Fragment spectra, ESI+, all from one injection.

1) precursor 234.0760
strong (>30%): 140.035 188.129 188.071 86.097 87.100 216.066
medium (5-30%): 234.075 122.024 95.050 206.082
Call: Composition C12H12NO4+; not identified further. (p = 0.99). Retention 4.1 min.
Peak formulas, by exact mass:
- 95.050: C6H7O+ (C6H5NO3 lost)
- 122.024: C6H4NO2+ (C6H8O2 lost)
- 140.035: C6H6NO3+ (C6H6O lost)
- 188.071: C11H10NO2+ (CH2O2 lost)
- 206.082: C11H12NO3+ (CO lost)
- 216.066: C12H10NO3+ (H2O lost)
- 234.075: precursor

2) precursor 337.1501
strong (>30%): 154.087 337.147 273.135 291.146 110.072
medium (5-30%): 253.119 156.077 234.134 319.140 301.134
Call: Ion formula probably C15H21N4O5+. Another ion of the same compound would help confirm this. (p = 0.64). Retention 4.2 min.
Peak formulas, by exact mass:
- 110.072: C5H8N3+
- 154.087: C8H12NO2+ (C7H9N3O3 lost)
- 156.077: C6H10N3O2+ (C9H11NO3 lost)
- 253.119: C12H17N2O4+ (C3H4N2O lost)
- 273.135: C14H17N4O2+ (CH2O2 + H2O lost)
- 291.146: C14H19N4O3+ (CH2O2 lost)

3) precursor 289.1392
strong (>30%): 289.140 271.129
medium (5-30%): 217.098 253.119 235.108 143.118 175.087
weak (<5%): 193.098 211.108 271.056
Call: Likely formula C12H20N2O6 ([M+H]+, ion C12H21N2O6+). (p = 0.97). Retention 4.3 min.
Structure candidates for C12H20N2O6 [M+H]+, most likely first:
- 4-[6-(2,3,4-trihydroxybutyl)pyrazin-2-yl]butane-1,2,3-triol, OCC(O)C(O)Cc1cncc(CC(O)C(O)CO)n1, p=13%
- 1-[5-(3,4-dihydroxybutyl)pyrazin-2-yl]butane-1,2,3,4-tetrol, OCC(O)CCc1cnc(C(O)C(O)C(O)CO)cn1, p=9%
- 4-[5-(2,3,4-trihydroxybutyl)pyrazin-2-yl]butane-1,2,3-triol, OCC(O)C(O)Cc1cnc(CC(O)C(O)CO)cn1 (in silico), p=6%
- 1-[5-(4,4-dihydroxybutyl)pyrazin-2-yl]butane-1,2,3,4-tetrol, OCC(O)C(O)C(O)c1cnc(CCCC(O)O)cn1, p=3%
- other, p=69%
Peak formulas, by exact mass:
- 143.118: C7H15N2O+ (C5H6O5 lost)
- 175.087: C10H11N2O+ (C2H10O5 lost)
- 193.098: C10H13N2O2+ (C2H8O4 lost)
- 211.108: C10H15N2O3+ (C2H6O3 lost)
- 217.098: C12H13N2O2+ (H8O4 lost)
- 235.108: C12H15N2O3+ (3 H2O lost)
- 253.119: C12H17N2O4+ (2 H2O lost)
- 271.129: C12H19N2O5+ (H2O lost)
- 289.140: precursor

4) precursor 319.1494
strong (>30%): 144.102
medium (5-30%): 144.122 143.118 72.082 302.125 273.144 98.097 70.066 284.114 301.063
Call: Likely formula C13H22N2O7 ([M+H]+, ion C13H23N2O7+). Class: Carboxylic acids and derivatives. (p = 0.97). Retention 4.2 min.
Peak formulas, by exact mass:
- 70.066: C4H8N+
- 72.082: C4H10N+
- 98.097: C6H12N+
- 143.118: C7H15N2O+ (C6H8O6 lost)
- 144.102: C7H14NO2+ (C6H9NO5 lost)
- 284.114: C13H18NO6+ (H2O + NH3 lost)
- 302.125: C13H20NO7+ (NH3 lost)

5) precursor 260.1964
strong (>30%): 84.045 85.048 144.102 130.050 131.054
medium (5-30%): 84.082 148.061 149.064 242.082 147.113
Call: Likely formula C12H25N3O3 ([M+H]+, ion C12H26N3O3+). Class: Carboxylic acids and derivatives. (p = 0.92). Retention 4.2 min.
Peak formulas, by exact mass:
- 84.045: C4H6NO+ (C8H20N2O2 lost)
- 84.082: C5H10N+ (C7H16N2O3 lost)
- 130.050: C5H8NO3+ (C7H18N2 lost)
- 144.102: C7H14NO2+ (C5H12N2O lost)
- 147.113: C6H15N2O2+ (C6H11NO lost)

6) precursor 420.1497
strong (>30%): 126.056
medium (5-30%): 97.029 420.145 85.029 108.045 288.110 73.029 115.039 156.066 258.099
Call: Composition C17H26NO11+; not identified further. (p = 1.00). Retention 4.3 min.
Peak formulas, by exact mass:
- 73.029: C3H5O2+
- 85.029: C4H5O2+
- 97.029: C5H5O2+
- 108.045: C6H6NO+
- 115.039: C5H7O3+
- 126.056: C6H8NO2+
- 156.066: C7H10NO3+
- 258.099: C11H16NO6+ (C6H10O5 lost)
- 288.110: C12H18NO7+ (C5H8O4 lost)

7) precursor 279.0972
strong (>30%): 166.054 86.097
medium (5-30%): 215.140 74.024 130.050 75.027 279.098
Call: Composition C13H15N2O5+; not identified further. Another ion of the same compound would help confirm this. (p = 0.95). Retention 4.3 min.
Peak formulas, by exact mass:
- 74.024: C2H4NO2+
- 130.050: C5H8NO3+ (C8H7NO2 lost)
- 166.054: C11H6N2+•
- 279.098: precursor

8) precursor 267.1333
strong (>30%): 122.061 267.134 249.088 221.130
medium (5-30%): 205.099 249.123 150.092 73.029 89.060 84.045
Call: Composition C13H19N2O4+; not identified further. (p = 0.98). Retention 4.1 min.
Peak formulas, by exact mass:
- 73.029: C3H5O2+ (C10H14N2O2 lost)
- 84.045: C4H6NO+ (C9H13NO3 lost)
- 89.060: C4H9O2+ (C9H10N2O2 lost)
- 122.061: C7H8NO+ (C6H11NO3 lost)
- 150.092: C9H12NO+ (C4H7NO3 lost)
- 205.099: C11H13N2O2+ (C2H6O2 lost)
- 221.130: C12H17N2O2+ (CH2O2 lost)
- 267.134: precursor

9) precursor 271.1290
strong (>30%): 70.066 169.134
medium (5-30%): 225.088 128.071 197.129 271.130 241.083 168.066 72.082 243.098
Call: Composition C12H19N2O5+; not identified further. (p = 0.99). Retention 4.2 min.
Peak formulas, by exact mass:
- 70.066: C4H8N+
- 72.082: C4H10N+ (C8H9NO5 lost)
- 128.071: C6H10NO2+ (C6H9NO3 lost)
- 168.066: C8H10NO3+ (C4H9NO2 lost)
- 169.134: C9H17N2O+ (C3H2O4 lost)
- 197.129: C10H17N2O2+ (C2H2O3 lost)
- 225.088: C10H13N2O4+ (C2H6O lost)
- 241.083: C10H13N2O5+ (C2H6 lost)
- 243.098: C10H15N2O5+ (C2H4 lost)
- 271.130: precursor

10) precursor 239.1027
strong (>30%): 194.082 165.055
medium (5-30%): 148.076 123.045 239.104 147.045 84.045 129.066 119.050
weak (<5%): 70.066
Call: Composition C11H15N2O4+; not identified further. (p = 1.00). Retention 4.3 min.
Peak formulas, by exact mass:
- 70.066: C4H8N+ (C7H7NO4 lost)
- 84.045: C4H6NO+ (C7H9NO3 lost)
- 119.050: C8H7O+ (C3H8N2O3 lost)
- 123.045: C7H7O2+ (C4H8N2O2 lost)
- 129.066: C5H9N2O2+ (C6H6O2 lost)
- 147.045: C9H7O2+ (C2H8N2O2 lost)
- 148.076: C9H10NO+ (C2H5NO3 lost)
- 165.055: C9H9O3+ (C2H6N2O lost)
- 194.082: C10H12NO3+ (CH3NO lost)
- 239.104: precursor

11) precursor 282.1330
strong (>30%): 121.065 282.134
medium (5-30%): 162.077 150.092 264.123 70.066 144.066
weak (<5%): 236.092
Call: Composition C14H20NO5+; not identified further. (p = 1.00). Retention 4.2 min.
Peak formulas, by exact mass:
- 70.066: C4H8N+
- 121.065: C8H9O+ (C6H11NO4 lost)
- 144.066: C6H10NO3+ (C8H10O2 lost)
- 150.092: C9H12NO+ (C5H8O4 lost)
- 162.077: C6H12NO4+ (C8H8O lost)
- 236.092: C12H14NO4+ (C2H6O lost)
- 264.123: C14H18NO4+ (H2O lost)
- 282.134: precursor

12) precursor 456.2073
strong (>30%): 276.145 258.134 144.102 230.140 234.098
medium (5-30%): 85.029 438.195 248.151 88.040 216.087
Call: Likely formula C18H33NO12 ([M+H]+, ion C18H34NO12+). (p = 0.99). Retention 4.3 min.
Peak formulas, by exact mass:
- 85.029: C4H5O2+
- 88.040: C3H6NO2+
- 144.102: C7H14NO2+
- 216.087: C9H14NO5+
- 230.140: C11H20NO4+
- 234.098: C9H16NO6+
- 248.151: C11H22NO5+
- 258.134: C12H20NO5+ (C6H14O7 lost)
- 276.145: C12H22NO6+ (C6H12O6 lost)

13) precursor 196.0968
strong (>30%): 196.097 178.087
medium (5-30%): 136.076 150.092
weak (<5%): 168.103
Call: Composition C10H14NO3+; not identified further. (p = 1.00). Retention 4.3 min.
Peak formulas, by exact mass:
- 136.076: C8H10NO+ (C2H4O2 lost)
- 150.092: C9H12NO+ (CH2O2 lost)
- 168.103: C9H14NO2+ (CO lost)
- 178.087: C10H12NO2+ (H2O lost)
- 196.097: precursor

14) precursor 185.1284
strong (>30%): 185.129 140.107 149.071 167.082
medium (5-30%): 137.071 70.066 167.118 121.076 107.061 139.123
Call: Composition C9H17N2O2+; not identified further. (p = 1.00). Retention 4.2 min.
Peak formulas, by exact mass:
- 70.066: C4H8N+ (C5H9NO2 lost)
- 107.061: C6H7N2+ (C3H10O2 lost)
- 121.076: C7H9N2+ (C2H8O2 lost)
- 137.071: C7H9N2O+ (C2H8O lost)
- 139.123: C8H15N2+ (CH2O2 lost)
- 140.107: C8H14NO+ (CH3NO lost)
- 167.118: C9H15N2O+ (H2O lost)
- 185.129: precursor

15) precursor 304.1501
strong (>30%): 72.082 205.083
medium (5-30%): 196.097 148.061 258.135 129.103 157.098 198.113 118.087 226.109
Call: Likely formula C12H21N3O6 ([M+H]+, ion C12H22N3O6+). (p = 0.99). Retention 4.4 min.
Structure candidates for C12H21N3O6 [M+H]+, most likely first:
- Val-Gly-Glu, CC(C)C(N)C(=O)NCC(=O)NC(CCC(=O)O)C(=O)O, p=14%
- other, p=86%
Peak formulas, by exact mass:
- 72.082: C4H10N+
- 118.087: C5H12NO2+ (C7H10N2O4 lost)
- 129.103: C6H13N2O+ (C6H9NO5 lost)
- 148.061: C5H10NO4+ (C7H12N2O2 lost)
- 157.098: C7H13N2O2+ (C5H9NO4 lost)
- 196.097: C10H14NO3+ (C2H8N2O3 lost)
- 198.113: C10H16NO3+ (C2H6N2O3 lost)
- 205.083: C7H13N2O5+ (C5H9NO lost)
- 226.109: C11H16NO4+ (CH6N2O2 lost)

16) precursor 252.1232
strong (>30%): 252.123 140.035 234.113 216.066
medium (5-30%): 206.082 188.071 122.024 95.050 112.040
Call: Composition C13H18NO4+; not identified further. (p = 1.00). Retention 4.3 min.
Peak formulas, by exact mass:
- 95.050: C6H7O+ (C7H11NO3 lost)
- 112.040: C5H6NO2+ (C8H12O2 lost)
- 122.024: C6H4NO2+ (C7H14O2 lost)
- 140.035: C6H6NO3+ (C7H12O lost)
- 188.071: C11H10NO2+ (C2H8O2 lost)
- 206.082: C11H12NO3+ (C2H6O lost)
- 234.113: C13H16NO3+ (H2O lost)
- 252.123: precursor

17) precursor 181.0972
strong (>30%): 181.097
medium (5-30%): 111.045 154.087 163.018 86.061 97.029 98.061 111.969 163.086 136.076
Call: Composition C9H13N2O2+; not identified further. (p = 0.97). Retention 4.3 min.
Peak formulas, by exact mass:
- 86.061: C4H8NO+ (C5H5NO lost)
- 97.029: C5H5O2+ (C4H8N2 lost)
- 98.061: C5H8NO+ (C4H5NO lost)
- 111.045: C6H7O2+ (C3H6N2 lost)
- 136.076: C8H10NO+ (CH3NO lost)
- 154.087: C8H12NO2+ (HCN lost)
- 163.086: C9H11N2O+ (H2O lost)
- 181.097: precursor

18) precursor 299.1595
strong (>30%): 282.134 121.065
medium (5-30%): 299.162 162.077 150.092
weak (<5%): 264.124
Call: Composition C14H23N2O5+; not identified further. (p = 0.99). Retention 4.1 min.
Peak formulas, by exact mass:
- 121.065: C8H9O+ (C6H14N2O4 lost)
- 150.092: C9H12NO+ (C5H11NO4 lost)
- 162.077: C6H12NO4+ (C8H11NO lost)
- 264.124: C14H18NO4+ (H2O + NH3 lost)
- 282.134: C14H20NO5+ (NH3 lost)
- 299.162: precursor

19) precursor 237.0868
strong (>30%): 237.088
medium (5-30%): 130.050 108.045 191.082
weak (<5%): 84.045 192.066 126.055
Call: Likely formula C11H12N2O4 ([M+H]+, ion C11H13N2O4+). Class: Carboxylic acids and derivatives. (p = 0.77). Retention 4.1 min.
Peak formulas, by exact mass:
- 84.045: C4H6NO+ (C7H7NO3 lost)
- 108.045: C6H6NO+ (C5H7NO3 lost)
- 126.055: C6H8NO2+ (C5H5NO2 lost)
- 130.050: C5H8NO3+ (C6H5NO lost)
- 191.082: C10H11N2O2+ (CH2O2 lost)
- 192.066: C10H10NO3+ (CH3NO lost)
- 237.088: precursor

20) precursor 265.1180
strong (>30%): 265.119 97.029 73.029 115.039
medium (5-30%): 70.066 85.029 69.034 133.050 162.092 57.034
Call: Composition C13H17N2O4+; not identified further. (p = 0.97). Retention 4.3 min.
Peak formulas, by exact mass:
- 57.034: C3H5O+
- 69.034: C4H5O+ (C9H12N2O3 lost)
- 70.066: C4H8N+ (C9H9NO4 lost)
- 73.029: C3H5O2+ (C10H12N2O2 lost)
- 85.029: C4H5O2+ (C9H12N2O2 lost)
- 97.029: C5H5O2+ (C8H12N2O2 lost)
- 115.039: C5H7O3+ (C8H10N2O lost)
- 133.050: C5H9O4+ (C8H8N2 lost)
- 162.092: C10H12NO+ (C3H5NO3 lost)
- 265.119: precursor

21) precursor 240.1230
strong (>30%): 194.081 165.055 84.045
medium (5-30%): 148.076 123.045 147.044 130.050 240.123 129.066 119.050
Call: Composition C12H18NO4+; not identified further. Class: Carboxylic acids and derivatives. (p = 1.00). Retention 4.2 min.
Peak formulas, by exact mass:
- 84.045: C4H6NO+ (C8H12O3 lost)
- 119.050: C8H7O+ (C4H11NO3 lost)
- 123.045: C7H7O2+ (C5H11NO2 lost)
- 130.050: C5H8NO3+ (C7H10O lost)
- 147.044: C9H7O2+ (C3H11NO2 lost)
- 148.076: C9H10NO+ (C3H8O3 lost)
- 165.055: C9H9O3+ (C3H9NO lost)
- 194.081: C10H12NO3+ (C2H6O lost)
- 240.123: precursor

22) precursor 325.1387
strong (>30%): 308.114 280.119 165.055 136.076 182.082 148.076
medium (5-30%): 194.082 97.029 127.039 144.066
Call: Composition C15H21N2O6+; not identified further. (p = 0.99). Retention 4.1 min.
Peak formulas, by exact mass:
- 97.029: C5H5O2+
- 127.039: C6H7O3+ (C9H14N2O3 lost)
- 136.076: C8H10NO+ (C7H11NO5 lost)
- 144.066: C6H10NO3+ (C9H11NO3 lost)
- 148.076: C9H10NO+ (C6H11NO5 lost)
- 165.055: C9H9O3+ (C6H12N2O3 lost)
- 182.082: C9H12NO3+ (C6H9NO3 lost)
- 194.082: C10H12NO3+ (C5H9NO3 lost)
- 280.119: C14H18NO5+ (CH3NO lost)
- 308.114: C15H18NO6+ (NH3 lost)

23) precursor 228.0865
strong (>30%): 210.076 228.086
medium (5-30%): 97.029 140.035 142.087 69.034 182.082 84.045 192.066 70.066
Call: Likely formula C10H13NO5 ([M+H]+, ion C10H14NO5+). (p = 0.85). Retention 4.2 min.
Peak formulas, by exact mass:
- 69.034: C4H5O+ (C6H9NO4 lost)
- 70.066: C4H8N+ (C6H6O5 lost)
- 84.045: C4H6NO+ (C6H8O4 lost)
- 97.029: C5H5O2+ (C5H9NO3 lost)
- 140.035: C6H6NO3+ (C4H8O2 lost)
- 142.087: C7H12NO2+ (C3H2O3 lost)
- 182.082: C9H12NO3+ (CH2O2 lost)
- 192.066: C10H10NO3+ (2 H2O lost)
- 210.076: C10H12NO4+ (H2O lost)
- 228.086: precursor

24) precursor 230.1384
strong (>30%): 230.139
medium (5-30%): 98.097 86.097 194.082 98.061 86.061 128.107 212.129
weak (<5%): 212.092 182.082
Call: Composition C11H20NO4+; not identified further. (p = 0.99). Retention 4.2 min.
Peak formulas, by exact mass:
- 86.061: C4H8NO+ (C7H12O3 lost)
- 86.097: C5H12N+ (C6H8O4 lost)
- 98.061: C5H8NO+ (C6H12O3 lost)
- 98.097: C6H12N+ (C5H8O4 lost)
- 128.107: C7H14NO+ (C4H6O3 lost)
- 182.082: C9H12NO3+ (C2H8O lost)
- 212.129: C11H18NO3+ (H2O lost)
- 230.139: precursor

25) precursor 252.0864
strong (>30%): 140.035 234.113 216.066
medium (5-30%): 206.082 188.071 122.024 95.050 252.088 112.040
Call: Composition C12H14NO5+; not identified further. (p = 0.99). Retention 4.3 min.
Peak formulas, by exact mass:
- 95.050: C6H7O+ (C6H7NO4 lost)
- 112.040: C5H6NO2+ (C7H8O3 lost)
- 122.024: C6H4NO2+ (C6H10O3 lost)
- 140.035: C6H6NO3+ (C6H8O2 lost)
- 188.071: C11H10NO2+ (CH2O2 + H2O lost)
- 206.082: C11H12NO3+ (CH2O2 lost)
- 216.066: C12H10NO3+ (2 H2O lost)
- 252.088: precursor

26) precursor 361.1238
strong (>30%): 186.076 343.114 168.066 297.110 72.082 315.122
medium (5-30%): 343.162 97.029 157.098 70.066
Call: Composition C14H21N2O9+; not identified further. (p = 0.97). Retention 4.3 min.
Peak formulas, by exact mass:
- 70.066: C4H8N+
- 72.082: C4H10N+
- 97.029: C5H5O2+
- 157.098: C7H13N2O2+
- 168.066: C8H10NO3+ (C6H11NO6 lost)
- 186.076: C8H12NO4+ (C6H9NO5 lost)
- 297.110: C13H17N2O6+ (CH2O2 + H2O lost)
- 343.114: C14H19N2O8+ (H2O lost)

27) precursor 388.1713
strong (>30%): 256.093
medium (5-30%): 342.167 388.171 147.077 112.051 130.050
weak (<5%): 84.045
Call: Best formula C16H25N3O8 as [M+H]+; not identified further. Retention 4.3 min.
Peak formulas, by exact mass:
- 84.045: C4H6NO+
- 112.051: C4H6N3O+
- 130.050: C5H8NO3+
- 147.077: C5H11N2O3+
- 256.093: C10H14N3O5+ (C6H12O3 lost)
- 342.167: C15H24N3O6+ (CH2O2 lost)
- 388.171: precursor

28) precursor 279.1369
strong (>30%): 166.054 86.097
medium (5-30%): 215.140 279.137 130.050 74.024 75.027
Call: Likely formula C11H22N2O4S ([M+H]+, ion C11H23N2O4S+). (p = 0.97). Retention 4.2 min.
Structure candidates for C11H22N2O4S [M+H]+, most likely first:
- Ile-Met(O), CCC(C)C(N)C(=O)NC(CC[S+](C)[O-])C(=O)O, p=39%
- CC(C)CC(N)C(=O)NC(CCS(C)=O)C(=O)O, p=18%
- other, p=43%
Peak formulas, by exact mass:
- 74.024: C2H4NO2+
- 75.027: C3H7S+
- 86.097: C5H12N+ (C6H11NO4S lost)
- 130.050: C5H8NO3+ (C6H15NOS lost)
- 166.054: C5H12NO3S+ (C6H11NO lost)
- 215.140: C10H19N2O3+ (CH4OS lost)
- 279.137: precursor

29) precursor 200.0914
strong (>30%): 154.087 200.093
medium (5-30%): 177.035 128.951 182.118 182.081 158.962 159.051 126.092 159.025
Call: Composition C9H14NO4+; not identified further. (p = 1.00). Retention 4.1 min.
Peak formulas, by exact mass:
- 126.092: C7H12NO+ (C2H2O3 lost)
- 154.087: C8H12NO2+ (CH2O2 lost)
- 182.081: C9H12NO3+ (H2O lost)
- 200.093: precursor

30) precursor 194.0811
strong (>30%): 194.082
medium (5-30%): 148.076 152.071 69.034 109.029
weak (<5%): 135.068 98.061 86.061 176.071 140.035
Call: Composition C10H12NO3+; not identified further. May be an in-source fragment. (p = 1.00). Retention 4.2 min.
Peak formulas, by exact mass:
- 69.034: C4H5O+ (C6H7NO2 lost)
- 86.061: C4H8NO+ (C6H4O2 lost)
- 98.061: C5H8NO+ (C5H4O2 lost)
- 109.029: C6H5O2+ (C4H7NO lost)
- 135.068: C8H9NO+•
- 140.035: C6H6NO3+ (C4H6 lost)
- 148.076: C9H10NO+ (CH2O2 lost)
- 152.071: C8H10NO2+ (C2H2O lost)
- 176.071: C10H10NO2+ (H2O lost)
- 194.082: precursor

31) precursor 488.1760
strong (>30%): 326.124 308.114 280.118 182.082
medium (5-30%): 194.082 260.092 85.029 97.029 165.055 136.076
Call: Composition C21H30NO12+; not identified further. (p = 1.00). Retention 4.1 min.
Peak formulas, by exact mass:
- 85.029: C4H5O2+
- 97.029: C5H5O2+
- 136.076: C8H10NO+
- 165.055: C9H9O3+
- 182.082: C9H12NO3+
- 194.082: C10H12NO3+
- 260.092: C14H14NO4+
- 308.114: C15H18NO6+ (C6H12O6 lost)
- 326.124: C15H20NO7+ (C6H10O5 lost)

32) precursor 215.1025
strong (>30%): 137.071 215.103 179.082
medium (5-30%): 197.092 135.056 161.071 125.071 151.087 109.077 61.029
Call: Composition C9H15N2O4+; not identified further. Class: Diazines. (p = 1.00). Retention 4.1 min.
Peak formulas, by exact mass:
- 61.029: C2H5O2+ (C7H10N2O2 lost)
- 109.077: C6H9N2+ (C3H6O4 lost)
- 125.071: C6H9N2O+ (C3H6O3 lost)
- 135.056: C7H7N2O+ (C2H8O3 lost)
- 137.071: C7H9N2O+ (C2H6O3 lost)
- 151.087: C8H11N2O+ (CH2O2 + H2O lost)
- 161.071: C9H9N2O+ (3 H2O lost)
- 179.082: C9H11N2O2+ (2 H2O lost)
- 197.092: C9H13N2O3+ (H2O lost)
- 215.103: precursor

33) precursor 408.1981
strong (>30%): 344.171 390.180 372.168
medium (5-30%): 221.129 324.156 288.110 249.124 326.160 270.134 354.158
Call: No confident match or formula. Retention 4.3 min.

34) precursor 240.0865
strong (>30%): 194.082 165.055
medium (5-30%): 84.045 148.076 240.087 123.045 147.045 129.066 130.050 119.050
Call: Composition C11H14NO5+; not identified further. (p = 1.00). Retention 4.3 min.
Peak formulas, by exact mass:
- 84.045: C4H6NO+ (C7H8O4 lost)
- 119.050: C8H7O+ (C3H7NO4 lost)
- 123.045: C7H7O2+ (C4H7NO3 lost)
- 130.050: C5H8NO3+ (C6H6O2 lost)
- 147.045: C9H7O2+ (C2H7NO3 lost)
- 148.076: C9H10NO+ (C2H4O4 lost)
- 165.055: C9H9O3+ (C2H5NO2 lost)
- 194.082: C10H12NO3+ (CH2O2 lost)
- 240.087: precursor

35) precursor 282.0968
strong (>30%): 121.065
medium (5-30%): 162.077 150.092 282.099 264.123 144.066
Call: Composition C13H16NO6+; not identified further. (p = 0.98). Retention 4.1 min.
Peak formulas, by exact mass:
- 121.065: C8H9O+ (C5H7NO5 lost)
- 144.066: C6H10NO3+ (C7H6O3 lost)
- 150.092: C9H12NO+ (C4H4O5 lost)
- 162.077: C6H12NO4+ (C7H4O2 lost)
- 282.099: precursor

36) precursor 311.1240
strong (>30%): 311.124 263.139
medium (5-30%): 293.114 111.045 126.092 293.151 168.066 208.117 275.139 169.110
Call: Level 4: C14H19N2O6+. Retention 4.1 min.
Peak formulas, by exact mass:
- 111.045: C6H7O2+
- 126.092: C7H12NO+ (C7H7NO5 lost)
- 168.066: C8H10NO3+ (C6H9NO3 lost)
- 293.114: C14H17N2O5+ (H2O lost)
- 311.124: precursor

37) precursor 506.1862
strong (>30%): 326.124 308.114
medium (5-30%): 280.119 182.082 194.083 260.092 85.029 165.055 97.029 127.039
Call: Composition C21H32NO13+; not identified further. (p = 1.00). Retention 4.1 min.
Peak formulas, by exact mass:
- 85.029: C4H5O2+
- 97.029: C5H5O2+
- 127.039: C6H7O3+
- 165.055: C9H9O3+
- 182.082: C9H12NO3+
- 194.083: C10H12NO3+
- 280.119: C14H18NO5+
- 308.114: C15H18NO6+ (C6H14O7 lost)
- 326.124: C15H20NO7+ (C6H12O6 lost)

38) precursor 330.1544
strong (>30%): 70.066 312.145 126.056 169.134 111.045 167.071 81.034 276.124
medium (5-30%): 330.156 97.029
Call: Composition C15H24NO7+; not identified further. (p = 0.99). Retention 4.2 min.
Peak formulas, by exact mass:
- 70.066: C4H8N+
- 81.034: C5H5O+
- 97.029: C5H5O2+
- 111.045: C6H7O2+
- 126.056: C6H8NO2+
- 167.071: C9H11O3+ (C6H13NO4 lost)
- 276.124: C15H18NO4+ (3 H2O lost)
- 312.145: C15H22NO6+ (H2O lost)
- 330.156: precursor

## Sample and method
Source given for the study: cereal vinegar sediment (food)
Instrument: Q Exactive HF-X
Extract: 80% methanol
Method: positive mode, HSS T3, Q Exactive HF-X
Material: cereal vinegar sediment
Project: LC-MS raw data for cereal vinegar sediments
